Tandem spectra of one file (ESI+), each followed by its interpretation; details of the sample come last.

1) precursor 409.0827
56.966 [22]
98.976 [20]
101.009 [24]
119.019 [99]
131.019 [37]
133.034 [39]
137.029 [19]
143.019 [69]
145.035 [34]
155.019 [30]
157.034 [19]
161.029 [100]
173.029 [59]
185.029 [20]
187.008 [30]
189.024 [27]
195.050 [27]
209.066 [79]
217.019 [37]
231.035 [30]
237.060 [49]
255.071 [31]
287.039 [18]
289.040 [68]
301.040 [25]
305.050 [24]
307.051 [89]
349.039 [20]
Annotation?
Unknown. Energy setting: 27.5.

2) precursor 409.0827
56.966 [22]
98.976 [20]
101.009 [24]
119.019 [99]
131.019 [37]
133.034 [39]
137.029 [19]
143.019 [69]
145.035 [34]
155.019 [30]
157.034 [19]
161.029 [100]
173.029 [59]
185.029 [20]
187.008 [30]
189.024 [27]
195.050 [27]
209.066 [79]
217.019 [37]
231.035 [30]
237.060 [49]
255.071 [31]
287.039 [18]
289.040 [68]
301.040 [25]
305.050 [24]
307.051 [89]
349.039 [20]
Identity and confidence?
Unknown. Energy setting: 27.5.

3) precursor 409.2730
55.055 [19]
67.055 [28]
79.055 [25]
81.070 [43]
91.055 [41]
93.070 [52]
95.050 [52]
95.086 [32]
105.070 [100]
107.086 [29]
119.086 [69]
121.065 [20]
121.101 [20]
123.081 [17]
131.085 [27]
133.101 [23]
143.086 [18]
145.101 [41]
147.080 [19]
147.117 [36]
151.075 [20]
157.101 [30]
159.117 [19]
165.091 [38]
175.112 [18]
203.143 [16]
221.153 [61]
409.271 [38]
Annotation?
Composition C27H37O3+; not identified further. Energy setting: 27.5.
Fragment ions: 409.271: C27H37O3+ precursor; 221.153: C14H21O2+ (C13H16O lost); 203.143: C14H19O+; 175.112: C12H15O+; 165.091: C10H13O2+; 159.117: C12H15+; 157.101: C12H13+; 151.075: C9H11O2+; 147.117: C11H15+; 147.080: C10H11O+; 145.101: C11H13+; 143.086: C11H11+; 133.101: C10H13+; 131.085: C10H11+; 123.081: C8H11O+; 121.101: C9H13+; 121.065: C8H9O+; 119.086: C9H11+; 107.086: C8H11+; 105.070: C8H9+; 95.086: C7H11+; 95.050: C6H7O+; 93.070: C7H9+; 91.055: C7H7+; 81.070: C6H9+; 79.055: C6H7+; 67.055: C5H7+; 55.055: C4H7+

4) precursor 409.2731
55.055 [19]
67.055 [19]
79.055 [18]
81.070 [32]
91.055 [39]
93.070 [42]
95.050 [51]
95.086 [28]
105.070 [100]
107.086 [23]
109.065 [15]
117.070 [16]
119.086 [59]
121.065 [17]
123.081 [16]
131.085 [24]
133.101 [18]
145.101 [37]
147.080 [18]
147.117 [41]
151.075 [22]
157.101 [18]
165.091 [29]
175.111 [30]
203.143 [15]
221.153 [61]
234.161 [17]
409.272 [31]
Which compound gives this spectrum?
Composition C27H37O3+; not identified further. Energy setting: 27.5.
Fragment ions: 409.272: C27H37O3+ precursor; 234.161: C15H22O2+•; 221.153: C14H21O2+ (C13H16O lost); 203.143: C14H19O+; 175.111: C12H15O+; 165.091: C10H13O2+; 157.101: C12H13+; 151.075: C9H11O2+; 147.117: C11H15+; 147.080: C10H11O+; 145.101: C11H13+; 133.101: C10H13+; 131.085: C10H11+; 123.081: C8H11O+; 121.065: C8H9O+; 119.086: C9H11+; 117.070: C9H9+; 109.065: C7H9O+; 107.086: C8H11+; 105.070: C8H9+; 95.086: C7H11+; 95.050: C6H7O+; 93.070: C7H9+; 91.055: C7H7+; 81.070: C6H9+; 79.055: C6H7+; 67.055: C5H7+; 55.055: C4H7+

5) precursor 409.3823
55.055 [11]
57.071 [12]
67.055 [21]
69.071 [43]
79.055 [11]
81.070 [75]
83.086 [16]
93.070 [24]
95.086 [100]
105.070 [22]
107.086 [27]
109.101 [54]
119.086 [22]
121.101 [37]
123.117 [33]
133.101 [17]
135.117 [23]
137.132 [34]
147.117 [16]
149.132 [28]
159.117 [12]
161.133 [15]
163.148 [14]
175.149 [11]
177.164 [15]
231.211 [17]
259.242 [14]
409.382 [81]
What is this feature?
Composition C30H49+; not identified further. Energy setting: 27.5.
Fragment ions: 409.382: C30H49+ precursor; 259.242: C19H31+ (C11H18 lost); 231.211: C17H27+ (C13H22 lost); 177.164: C13H21+; 175.149: C13H19+; 163.148: C12H19+; 161.133: C12H17+; 159.117: C12H15+; 149.132: C11H17+; 147.117: C11H15+; 137.132: C10H17+; 135.117: C10H15+; 133.101: C10H13+; 123.117: C9H15+; 121.101: C9H13+; 119.086: C9H11+; 109.101: C8H13+; 107.086: C8H11+; 105.070: C8H9+; 95.086: C7H11+; 93.070: C7H9+; 83.086: C6H11+; 81.070: C6H9+; 79.055: C6H7+; 69.071: C5H9+; 67.055: C5H7+; 57.071: C4H9+; 55.055: C4H7+

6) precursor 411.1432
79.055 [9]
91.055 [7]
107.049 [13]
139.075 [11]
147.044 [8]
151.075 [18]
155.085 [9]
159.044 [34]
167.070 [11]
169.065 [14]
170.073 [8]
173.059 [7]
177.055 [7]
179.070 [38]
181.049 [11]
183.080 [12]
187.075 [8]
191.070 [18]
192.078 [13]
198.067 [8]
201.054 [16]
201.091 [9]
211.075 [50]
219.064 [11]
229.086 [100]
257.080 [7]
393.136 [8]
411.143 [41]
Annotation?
Ion C23H23O7+, likely [M+H]+ of C23H22O7; structure open. Likely class: Isoflavonoids. Energy setting: 27.5.
Structure candidates for C23H22O7 [M+H]+, most likely first: Amorphigenin, C=C(CO)C1Cc2c(ccc3c2OC2COc4cc(OC)c(OC)cc4C2C3=O)O1, p=17%; COc1cc2c(cc1OC)C1C(=O)c3ccc4c(c3OC1CO2)C=CC(C)(CO)O4, p=3%; none of these, p=80%
Fragment ions: 411.143: C23H23O7+ precursor; 257.080: C15H13O4+ (C8H10O3 lost); 229.086: C14H13O3+ (C9H10O4 lost); 219.064: C12H11O4+ (C11H12O3 lost); 211.075: C14H11O2+; 201.091: C13H13O2+; 201.054: C12H9O3+; 192.078: C11H12O3+•; 191.070: C11H11O3+; 187.075: C12H11O2+; 183.080: C13H11O+; 181.049: C9H9O4+; 179.070: C10H11O3+; 177.055: C10H9O3+; 173.059: C11H9O2+; 169.065: C12H9O+; 167.070: C9H11O3+; 159.044: C10H7O2+; 155.085: C12H11+; 151.075: C9H11O2+; 147.044: C9H7O2+; 139.075: C8H11O2+; 107.049: C7H7O+; 91.055: C7H7+; 79.055: C6H7+

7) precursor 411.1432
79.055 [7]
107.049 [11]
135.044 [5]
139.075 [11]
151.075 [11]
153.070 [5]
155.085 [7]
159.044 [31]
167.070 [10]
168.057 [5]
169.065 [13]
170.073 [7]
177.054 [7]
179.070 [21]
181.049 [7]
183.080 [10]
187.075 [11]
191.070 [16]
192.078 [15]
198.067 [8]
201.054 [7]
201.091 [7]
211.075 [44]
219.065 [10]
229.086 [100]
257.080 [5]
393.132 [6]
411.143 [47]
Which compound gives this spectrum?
Ion C23H23O7+, likely [M+H]+ of C23H22O7; structure open. Likely class: Isoflavonoids. Energy setting: 27.5.
Structure candidates for C23H22O7 [M+H]+, most likely first: Amorphigenin, C=C(CO)C1Cc2c(ccc3c2OC2COc4cc(OC)c(OC)cc4C2C3=O)O1, p=17%; COc1cc2c(cc1OC)C1C(=O)c3ccc4c(c3OC1CO2)C=CC(C)(CO)O4, p=3%; none of these, p=80%
Fragment ions: 411.143: C23H23O7+ precursor; 393.132: C23H21O6+ (H2O lost); 257.080: C15H13O4+ (C8H10O3 lost); 229.086: C14H13O3+ (C9H10O4 lost); 219.065: C12H11O4+ (C11H12O3 lost); 211.075: C14H11O2+; 201.091: C13H13O2+; 201.054: C12H9O3+; 192.078: C11H12O3+•; 191.070: C11H11O3+; 187.075: C12H11O2+; 183.080: C13H11O+; 181.049: C9H9O4+; 179.070: C10H11O3+; 177.054: C10H9O3+; 169.065: C12H9O+; 167.070: C9H11O3+; 159.044: C10H7O2+; 155.085: C12H11+; 153.070: C12H9+; 151.075: C9H11O2+; 139.075: C8H11O2+; 135.044: C8H7O2+; 107.049: C7H7O+; 79.055: C6H7+

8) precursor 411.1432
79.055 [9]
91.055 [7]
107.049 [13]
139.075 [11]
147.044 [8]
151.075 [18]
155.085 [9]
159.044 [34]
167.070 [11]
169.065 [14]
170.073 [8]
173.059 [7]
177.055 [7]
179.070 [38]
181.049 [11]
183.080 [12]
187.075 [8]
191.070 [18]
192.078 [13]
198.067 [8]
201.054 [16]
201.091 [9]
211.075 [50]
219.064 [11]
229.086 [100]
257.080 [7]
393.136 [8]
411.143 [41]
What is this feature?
Ion C23H23O7+, likely [M+H]+ of C23H22O7; structure open. Energy setting: 27.5.
Structure candidates for C23H22O7 [M+H]+, most likely first: Amorphigenin, C=C(CO)C1Cc2c(ccc3c2OC2COc4cc(OC)c(OC)cc4C2C3=O)O1, p=17%; COc1cc2c(cc1OC)C1C(=O)c3ccc4c(c3OC1CO2)C=CC(C)(CO)O4, p=3%; none of these, p=80%
Fragment ions: 411.143: C23H23O7+ precursor; 257.080: C15H13O4+ (C8H10O3 lost); 229.086: C14H13O3+ (C9H10O4 lost); 219.064: C12H11O4+ (C11H12O3 lost); 211.075: C14H11O2+; 201.091: C13H13O2+; 201.054: C12H9O3+; 192.078: C11H12O3+•; 191.070: C11H11O3+; 187.075: C12H11O2+; 183.080: C13H11O+; 181.049: C9H9O4+; 179.070: C10H11O3+; 177.055: C10H9O3+; 173.059: C11H9O2+; 169.065: C12H9O+; 167.070: C9H11O3+; 159.044: C10H7O2+; 155.085: C12H11+; 151.075: C9H11O2+; 147.044: C9H7O2+; 139.075: C8H11O2+; 107.049: C7H7O+; 91.055: C7H7+; 79.055: C6H7+

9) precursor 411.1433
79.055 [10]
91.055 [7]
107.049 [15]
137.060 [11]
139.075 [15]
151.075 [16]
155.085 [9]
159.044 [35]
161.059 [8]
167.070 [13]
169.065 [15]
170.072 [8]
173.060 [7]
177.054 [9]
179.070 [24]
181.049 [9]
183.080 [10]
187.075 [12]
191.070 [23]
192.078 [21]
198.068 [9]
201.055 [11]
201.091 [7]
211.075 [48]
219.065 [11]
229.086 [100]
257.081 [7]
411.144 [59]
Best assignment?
Ion C23H23O7+, likely [M+H]+ of C23H22O7; structure open. Energy setting: 27.5.
Structure candidates for C23H22O7 [M+H]+, most likely first: Amorphigenin, C=C(CO)C1Cc2c(ccc3c2OC2COc4cc(OC)c(OC)cc4C2C3=O)O1, p=17%; COc1cc2c(cc1OC)C1C(=O)c3ccc4c(c3OC1CO2)C=CC(C)(CO)O4, p=3%; none of these, p=80%
Fragment ions: 411.144: C23H23O7+ precursor; 257.081: C15H13O4+ (C8H10O3 lost); 229.086: C14H13O3+ (C9H10O4 lost); 219.065: C12H11O4+ (C11H12O3 lost); 211.075: C14H11O2+; 201.091: C13H13O2+; 201.055: C12H9O3+; 192.078: C11H12O3+•; 191.070: C11H11O3+; 187.075: C12H11O2+; 183.080: C13H11O+; 181.049: C9H9O4+; 179.070: C10H11O3+; 177.054: C10H9O3+; 173.060: C11H9O2+; 169.065: C12H9O+; 167.070: C9H11O3+; 161.059: C10H9O2+; 159.044: C10H7O2+; 155.085: C12H11+; 151.075: C9H11O2+; 139.075: C8H11O2+; 137.060: C8H9O2+; 107.049: C7H7O+; 91.055: C7H7+; 79.055: C6H7+

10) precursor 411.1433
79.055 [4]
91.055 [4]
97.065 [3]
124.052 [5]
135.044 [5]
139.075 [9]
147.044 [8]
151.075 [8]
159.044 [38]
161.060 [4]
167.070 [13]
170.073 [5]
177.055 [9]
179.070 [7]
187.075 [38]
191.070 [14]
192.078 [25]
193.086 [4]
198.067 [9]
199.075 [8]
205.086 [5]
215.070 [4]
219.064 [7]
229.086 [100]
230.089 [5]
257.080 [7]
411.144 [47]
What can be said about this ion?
Ion C23H23O7+, likely [M+H]+ of C23H22O7; structure open. Likely class: Isoflavonoids. Energy setting: 27.5.
Structure candidates for C23H22O7 [M+H]+, most likely first: Amorphigenin, C=C(CO)C1Cc2c(ccc3c2OC2COc4cc(OC)c(OC)cc4C2C3=O)O1, p=17%; COc1cc2c(cc1OC)C1C(=O)c3ccc4c(c3OC1CO2)C=CC(C)(CO)O4, p=3%; none of these, p=80%
Fragment ions: 411.144: C23H23O7+ precursor; 257.080: C15H13O4+ (C8H10O3 lost); 229.086: C14H13O3+ (C9H10O4 lost); 219.064: C12H11O4+ (C11H12O3 lost); 205.086: C12H13O3+; 199.075: C13H11O2+; 193.086: C11H13O3+; 192.078: C11H12O3+•; 191.070: C11H11O3+; 187.075: C12H11O2+; 179.070: C10H11O3+; 177.055: C10H9O3+; 167.070: C9H11O3+; 161.060: C10H9O2+; 159.044: C10H7O2+; 151.075: C9H11O2+; 147.044: C9H7O2+; 139.075: C8H11O2+; 135.044: C8H7O2+; 91.055: C7H7+

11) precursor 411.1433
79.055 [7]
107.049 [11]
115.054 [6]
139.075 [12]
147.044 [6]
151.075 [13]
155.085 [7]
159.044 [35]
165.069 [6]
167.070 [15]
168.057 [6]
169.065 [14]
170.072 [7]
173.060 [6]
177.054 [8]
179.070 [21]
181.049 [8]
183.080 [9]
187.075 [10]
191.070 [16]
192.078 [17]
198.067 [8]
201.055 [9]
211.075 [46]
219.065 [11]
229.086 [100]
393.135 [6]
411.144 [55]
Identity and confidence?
Ion C23H23O7+, likely [M+H]+ of C23H22O7; structure open. Likely class: Isoflavonoids. Energy setting: 27.5.
Structure candidates for C23H22O7 [M+H]+, most likely first: Amorphigenin, C=C(CO)C1Cc2c(ccc3c2OC2COc4cc(OC)c(OC)cc4C2C3=O)O1, p=17%; COc1cc2c(cc1OC)C1C(=O)c3ccc4c(c3OC1CO2)C=CC(C)(CO)O4, p=3%; none of these, p=80%
Fragment ions: 411.144: C23H23O7+ precursor; 229.086: C14H13O3+ (C9H10O4 lost); 219.065: C12H11O4+ (C11H12O3 lost); 211.075: C14H11O2+; 201.055: C12H9O3+; 192.078: C11H12O3+•; 191.070: C11H11O3+; 187.075: C12H11O2+; 183.080: C13H11O+; 181.049: C9H9O4+; 179.070: C10H11O3+; 177.054: C10H9O3+; 173.060: C11H9O2+; 169.065: C12H9O+; 167.070: C9H11O3+; 165.069: C13H9+; 159.044: C10H7O2+; 155.085: C12H11+; 151.075: C9H11O2+; 147.044: C9H7O2+; 139.075: C8H11O2+; 115.054: C9H7+; 107.049: C7H7O+; 79.055: C6H7+

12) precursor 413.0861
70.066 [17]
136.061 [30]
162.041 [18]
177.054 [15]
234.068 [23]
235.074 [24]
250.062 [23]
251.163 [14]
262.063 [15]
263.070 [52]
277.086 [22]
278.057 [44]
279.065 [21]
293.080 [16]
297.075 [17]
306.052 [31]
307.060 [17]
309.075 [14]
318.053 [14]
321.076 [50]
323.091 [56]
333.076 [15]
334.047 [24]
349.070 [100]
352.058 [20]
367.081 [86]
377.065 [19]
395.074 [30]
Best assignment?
Precursor ion composition C21H17O9+; no structure assigned. Energy setting: 27.5.
Fragment ions: 377.065: C21H13O7+ (2 H2O lost); 367.081: C20H15O7+ (CH2O2 lost); 352.058: C19H12O7+•; 349.070: C20H13O6+ (CH2O2 + H2O lost); 334.047: C19H10O6+•; 333.076: C20H13O5+ (CH4O4 lost); 323.091: C19H15O5+ (C2H2O4 lost); 321.076: C19H13O5+ (C2H4O4 lost); 318.053: C19H10O5+•; 309.075: C18H13O5+ (C3H4O4 lost); 307.060: C18H11O5+ (C3H6O4 lost); 306.052: C18H10O5+•; 297.075: C17H13O5+ (C4H4O4 lost); 293.080: C18H13O4+ (C3H4O5 lost); 279.065: C17H11O4+ (C4H6O5 lost); 278.057: C17H10O4+•; 277.086: C18H13O3+ (C3H4O6 lost); 263.070: C17H11O3+ (C4H6O6 lost); 262.063: C17H10O3+•; 250.062: C16H10O3+•; 235.074: C16H11O2+ (C5H6O7 lost); 234.068: C16H10O2+•; 177.054: C10H9O3+

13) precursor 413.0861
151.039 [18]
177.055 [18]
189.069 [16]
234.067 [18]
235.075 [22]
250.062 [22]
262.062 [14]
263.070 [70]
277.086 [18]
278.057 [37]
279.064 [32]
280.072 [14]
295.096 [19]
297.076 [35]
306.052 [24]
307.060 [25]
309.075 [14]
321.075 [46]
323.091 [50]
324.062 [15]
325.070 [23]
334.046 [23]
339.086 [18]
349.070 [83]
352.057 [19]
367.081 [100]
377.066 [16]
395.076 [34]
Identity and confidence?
Composition C21H17O9+; not identified further. Energy setting: 27.5.
Fragment ions: 395.076: C21H15O8+ (H2O lost); 377.066: C21H13O7+ (2 H2O lost); 367.081: C20H15O7+ (CH2O2 lost); 352.057: C19H12O7+•; 349.070: C20H13O6+ (CH2O2 + H2O lost); 339.086: C19H15O6+ (C2H2O3 lost); 334.046: C19H10O6+•; 325.070: C18H13O6+ (C3H4O3 lost); 324.062: C18H12O6+•; 323.091: C19H15O5+ (C2H2O4 lost); 321.075: C19H13O5+ (C2H4O4 lost); 309.075: C18H13O5+ (C3H4O4 lost); 307.060: C18H11O5+ (C3H6O4 lost); 306.052: C18H10O5+•; 297.076: C17H13O5+ (C4H4O4 lost); 295.096: C18H15O4+ (C3H2O5 lost); 280.072: C17H12O4+•; 279.064: C17H11O4+ (C4H6O5 lost); 278.057: C17H10O4+•; 277.086: C18H13O3+ (C3H4O6 lost); 263.070: C17H11O3+ (C4H6O6 lost); 262.062: C17H10O3+•; 250.062: C16H10O3+•; 235.075: C16H11O2+ (C5H6O7 lost); 234.067: C16H10O2+•; 189.069: C15H9+; 177.055: C10H9O3+; 151.039: C8H7O3+

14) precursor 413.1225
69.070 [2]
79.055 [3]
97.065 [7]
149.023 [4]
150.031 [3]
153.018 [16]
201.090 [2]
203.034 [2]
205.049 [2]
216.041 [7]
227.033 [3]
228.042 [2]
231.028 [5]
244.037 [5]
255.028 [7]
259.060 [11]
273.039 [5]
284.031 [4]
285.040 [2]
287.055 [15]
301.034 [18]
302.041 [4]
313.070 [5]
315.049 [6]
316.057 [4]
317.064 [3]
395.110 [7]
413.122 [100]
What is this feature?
Composition C22H21O8+; not identified further. Energy setting: 27.5.
Fragment ions: 413.122: C22H21O8+ precursor; 317.064: C16H13O7+ (C6H8O lost); 316.057: C16H12O7+•; 315.049: C16H11O7+ (C6H10O lost); 313.070: C17H13O6+ (C5H8O2 lost); 301.034: C15H9O7+ (C7H12O lost); 287.055: C15H11O6+ (C7H10O2 lost); 284.031: C15H8O6+•; 273.039: C14H9O6+ (C8H12O2 lost); 259.060: C14H11O5+ (C8H10O3 lost); 244.037: C13H8O5+•; 231.028: C12H7O5+ (C10H14O3 lost); 228.042: C13H8O4+•; 227.033: C13H7O4+ (C9H14O4 lost); 216.041: C12H8O4+•; 205.049: C11H9O4+; 203.034: C11H7O4+; 201.090: C13H13O2+; 153.018: C7H5O4+; 150.031: C8H6O3+•; 149.023: C8H5O3+; 97.065: C6H9O+; 79.055: C6H7+; 69.070: C5H9+

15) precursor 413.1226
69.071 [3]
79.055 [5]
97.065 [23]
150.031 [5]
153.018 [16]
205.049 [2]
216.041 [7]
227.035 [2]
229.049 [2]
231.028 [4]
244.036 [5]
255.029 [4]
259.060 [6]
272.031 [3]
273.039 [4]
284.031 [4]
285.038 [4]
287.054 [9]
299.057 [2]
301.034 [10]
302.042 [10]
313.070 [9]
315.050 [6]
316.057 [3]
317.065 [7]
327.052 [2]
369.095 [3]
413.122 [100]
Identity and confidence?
Composition C22H21O8+; not identified further. Energy setting: 27.5.
Fragment ions: 413.122: C22H21O8+ precursor; 317.065: C16H13O7+ (C6H8O lost); 316.057: C16H12O7+•; 315.050: C16H11O7+ (C6H10O lost); 313.070: C17H13O6+ (C5H8O2 lost); 302.042: C15H10O7+•; 301.034: C15H9O7+ (C7H12O lost); 287.054: C15H11O6+ (C7H10O2 lost); 285.038: C15H9O6+ (C7H12O2 lost); 284.031: C15H8O6+•; 273.039: C14H9O6+ (C8H12O2 lost); 272.031: C14H8O6+•; 259.060: C14H11O5+ (C8H10O3 lost); 244.036: C13H8O5+•; 231.028: C12H7O5+ (C10H14O3 lost); 229.049: C13H9O4+ (C9H12O4 lost); 227.035: C13H7O4+ (C9H14O4 lost); 216.041: C12H8O4+•; 205.049: C11H9O4+; 153.018: C7H5O4+; 150.031: C8H6O3+•; 97.065: C6H9O+; 79.055: C6H7+; 69.071: C5H9+

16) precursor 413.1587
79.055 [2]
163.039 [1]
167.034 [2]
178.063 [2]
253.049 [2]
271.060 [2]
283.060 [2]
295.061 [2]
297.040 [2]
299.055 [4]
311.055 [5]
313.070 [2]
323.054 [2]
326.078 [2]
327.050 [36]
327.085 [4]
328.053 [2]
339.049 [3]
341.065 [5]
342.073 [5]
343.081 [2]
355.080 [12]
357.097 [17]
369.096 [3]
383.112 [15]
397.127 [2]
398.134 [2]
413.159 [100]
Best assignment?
Ion C23H25O7+, likely [M+H]+ of C23H24O7; structure open. Energy setting: 27.5.
Fragment ions: 413.159: C23H25O7+ precursor; 397.127: C22H21O7+ (CH4 lost); 383.112: C21H19O7+ (C2H6 lost); 369.096: C20H17O7+ (C3H8 lost); 357.097: C19H17O7+ (C4H8 lost); 355.080: C19H15O7+ (C4H10 lost); 343.081: C18H15O7+ (C5H10 lost); 342.073: C18H14O7+•; 341.065: C18H13O7+ (C5H12 lost); 327.085: C18H15O6+ (C5H10O lost); 327.050: C17H11O7+ (C6H14 lost); 313.070: C17H13O6+ (C6H12O lost); 311.055: C17H11O6+ (C6H14O lost); 299.055: C16H11O6+ (C7H14O lost); 297.040: C16H9O6+ (C7H16O lost); 295.061: C17H11O5+ (C6H14O2 lost); 283.060: C16H11O5+ (C7H14O2 lost); 271.060: C15H11O5+ (C8H14O2 lost); 253.049: C15H9O4+ (C8H16O3 lost); 167.034: C8H7O4+; 163.039: C9H7O3+; 79.055: C6H7+

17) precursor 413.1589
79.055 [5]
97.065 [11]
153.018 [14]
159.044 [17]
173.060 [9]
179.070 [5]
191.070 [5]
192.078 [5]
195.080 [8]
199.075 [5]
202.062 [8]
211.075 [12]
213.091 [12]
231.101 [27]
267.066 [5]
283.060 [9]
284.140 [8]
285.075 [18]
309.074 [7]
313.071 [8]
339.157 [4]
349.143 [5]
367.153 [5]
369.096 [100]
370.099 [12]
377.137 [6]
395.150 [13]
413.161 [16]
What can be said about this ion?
Composition C23H25O7+; not identified further. Energy setting: 27.5.
Fragment ions: 413.161: C23H25O7+ precursor; 395.150: C23H23O6+ (H2O lost); 377.137: C23H21O5+ (2 H2O lost); 369.096: C20H17O7+ (C3H8 lost); 367.153: C22H23O5+ (CH2O2 lost); 349.143: C22H21O4+ (CH2O2 + H2O lost); 313.071: C17H13O6+ (C6H12O lost); 285.075: C16H13O5+ (C7H12O2 lost); 283.060: C16H11O5+ (C7H14O2 lost); 231.101: C14H15O3+ (C9H10O4 lost); 213.091: C14H13O2+; 211.075: C14H11O2+; 199.075: C13H11O2+; 195.080: C14H11O+; 191.070: C11H11O3+; 179.070: C10H11O3+; 173.060: C11H9O2+; 159.044: C10H7O2+; 153.018: C7H5O4+; 97.065: C6H9O+; 79.055: C6H7+

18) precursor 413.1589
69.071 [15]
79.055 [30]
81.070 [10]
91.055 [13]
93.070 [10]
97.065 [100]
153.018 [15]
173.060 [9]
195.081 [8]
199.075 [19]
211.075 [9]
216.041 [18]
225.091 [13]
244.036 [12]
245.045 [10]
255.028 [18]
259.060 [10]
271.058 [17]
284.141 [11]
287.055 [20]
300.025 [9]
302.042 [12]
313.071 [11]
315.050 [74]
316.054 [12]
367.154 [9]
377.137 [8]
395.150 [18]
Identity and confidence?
Composition C23H25O7+; not identified further. Energy setting: 27.5.
Fragment ions: 395.150: C23H23O6+ (H2O lost); 377.137: C23H21O5+ (2 H2O lost); 367.154: C22H23O5+ (CH2O2 lost); 315.050: C16H11O7+ (C7H14 lost); 313.071: C17H13O6+ (C6H12O lost); 302.042: C15H10O7+•; 287.055: C15H11O6+ (C8H14O lost); 284.141: C18H20O3+•; 259.060: C14H11O5+ (C9H14O2 lost); 245.045: C13H9O5+ (C10H16O2 lost); 244.036: C13H8O5+•; 225.091: C15H13O2+ (C8H12O5 lost); 216.041: C12H8O4+•; 211.075: C14H11O2+; 199.075: C13H11O2+; 195.081: C14H11O+; 173.060: C11H9O2+; 153.018: C7H5O4+; 97.065: C6H9O+; 93.070: C7H9+; 91.055: C7H7+; 81.070: C6H9+; 79.055: C6H7+; 69.071: C5H9+

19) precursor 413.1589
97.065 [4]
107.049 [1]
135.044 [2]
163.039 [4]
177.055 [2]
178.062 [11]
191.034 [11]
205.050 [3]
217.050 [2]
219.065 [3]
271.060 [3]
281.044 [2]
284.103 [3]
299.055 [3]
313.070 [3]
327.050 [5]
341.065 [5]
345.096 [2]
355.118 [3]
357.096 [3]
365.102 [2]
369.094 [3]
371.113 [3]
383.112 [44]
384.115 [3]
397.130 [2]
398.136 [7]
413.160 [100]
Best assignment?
Ion C23H25O7+, likely [M+H]+ of C23H24O7; structure open. Energy setting: 27.5.
Fragment ions: 413.160: C23H25O7+ precursor; 398.136: C22H22O7+•; 383.112: C21H19O7+ (C2H6 lost); 371.113: C20H19O7+ (C3H6 lost); 357.096: C19H17O7+ (C4H8 lost); 355.118: C20H19O6+ (C3H6O lost); 341.065: C18H13O7+ (C5H12 lost); 327.050: C17H11O7+ (C6H14 lost); 313.070: C17H13O6+ (C6H12O lost); 299.055: C16H11O6+ (C7H14O lost); 281.044: C16H9O5+ (C7H16O2 lost); 271.060: C15H11O5+ (C8H14O2 lost); 219.065: C12H11O4+ (C11H14O3 lost); 205.050: C11H9O4+; 191.034: C10H7O4+; 178.062: C10H10O3+•; 163.039: C9H7O3+; 135.044: C8H7O2+; 97.065: C6H9O+

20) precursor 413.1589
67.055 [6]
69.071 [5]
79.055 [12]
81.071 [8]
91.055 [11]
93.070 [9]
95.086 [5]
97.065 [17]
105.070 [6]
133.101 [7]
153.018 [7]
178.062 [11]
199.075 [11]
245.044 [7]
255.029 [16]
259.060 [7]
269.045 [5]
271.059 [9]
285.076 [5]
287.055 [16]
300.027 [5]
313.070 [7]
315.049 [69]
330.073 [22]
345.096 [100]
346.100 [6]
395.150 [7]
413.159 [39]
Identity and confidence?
Ion C23H25O7+, likely [M+H]+ of C23H24O7; structure open. Energy setting: 27.5.
Structure candidates for C23H24O7 [M+H]+, most likely first: COc1cc(OC)c(-c2coc3cc(OCC=C(C)C)cc(O)c3c2=O)cc1OC (in silico), p=19%; none of these, p=81%
Fragment ions: 413.159: C23H25O7+ precursor; 395.150: C23H23O6+ (H2O lost); 345.096: C18H17O7+ (C5H8 lost); 330.073: C17H14O7+•; 315.049: C16H11O7+ (C7H14 lost); 313.070: C17H13O6+ (C6H12O lost); 287.055: C15H11O6+ (C8H14O lost); 285.076: C16H13O5+ (C7H12O2 lost); 271.059: C15H11O5+ (C8H14O2 lost); 269.045: C15H9O5+ (C8H16O2 lost); 259.060: C14H11O5+ (C9H14O2 lost); 245.044: C13H9O5+ (C10H16O2 lost); 199.075: C13H11O2+; 178.062: C10H10O3+•; 153.018: C7H5O4+; 133.101: C10H13+; 105.070: C8H9+; 97.065: C6H9O+; 95.086: C7H11+; 93.070: C7H9+; 91.055: C7H7+; 81.071: C6H9+; 79.055: C6H7+; 69.071: C5H9+; 67.055: C5H7+

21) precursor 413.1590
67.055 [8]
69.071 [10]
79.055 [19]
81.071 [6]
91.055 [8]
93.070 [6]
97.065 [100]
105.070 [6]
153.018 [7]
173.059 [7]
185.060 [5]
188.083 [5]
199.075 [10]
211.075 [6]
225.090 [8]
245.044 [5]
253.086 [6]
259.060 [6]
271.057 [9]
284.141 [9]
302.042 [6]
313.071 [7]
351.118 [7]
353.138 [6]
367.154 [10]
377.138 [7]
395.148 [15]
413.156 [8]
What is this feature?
Composition C23H25O7+; not identified further. Energy setting: 27.5.
Fragment ions: 413.156: C23H25O7+ precursor; 395.148: C23H23O6+ (H2O lost); 377.138: C23H21O5+ (2 H2O lost); 367.154: C22H23O5+ (CH2O2 lost); 353.138: C21H21O5+ (C2H4O2 lost); 313.071: C17H13O6+ (C6H12O lost); 259.060: C14H11O5+ (C9H14O2 lost); 253.086: C16H13O3+ (C7H12O4 lost); 245.044: C13H9O5+ (C10H16O2 lost); 225.090: C15H13O2+ (C8H12O5 lost); 211.075: C14H11O2+; 199.075: C13H11O2+; 185.060: C12H9O2+; 173.059: C11H9O2+; 153.018: C7H5O4+; 105.070: C8H9+; 97.065: C6H9O+; 93.070: C7H9+; 91.055: C7H7+; 81.071: C6H9+; 79.055: C6H7+; 69.071: C5H9+; 67.055: C5H7+

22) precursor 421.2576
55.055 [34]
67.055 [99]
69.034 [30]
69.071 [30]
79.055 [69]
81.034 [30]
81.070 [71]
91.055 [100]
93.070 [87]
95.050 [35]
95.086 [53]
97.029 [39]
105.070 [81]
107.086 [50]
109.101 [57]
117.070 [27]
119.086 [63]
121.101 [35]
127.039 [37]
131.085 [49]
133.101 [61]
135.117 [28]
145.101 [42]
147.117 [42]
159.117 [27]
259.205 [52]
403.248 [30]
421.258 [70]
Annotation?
Composition C24H37O6+; not identified further. Energy setting: 27.5.
Fragment ions: 421.258: C24H37O6+ precursor; 403.248: C24H35O5+ (H2O lost); 259.205: C18H27O+ (C6H10O5 lost); 159.117: C12H15+; 147.117: C11H15+; 145.101: C11H13+; 135.117: C10H15+; 133.101: C10H13+; 131.085: C10H11+; 127.039: C6H7O3+; 121.101: C9H13+; 119.086: C9H11+; 117.070: C9H9+; 109.101: C8H13+; 107.086: C8H11+; 105.070: C8H9+; 97.029: C5H5O2+; 95.086: C7H11+; 95.050: C6H7O+; 93.070: C7H9+; 91.055: C7H7+; 81.070: C6H9+; 81.034: C5H5O+; 79.055: C6H7+; 69.071: C5H9+; 69.034: C4H5O+; 67.055: C5H7+; 55.055: C4H7+
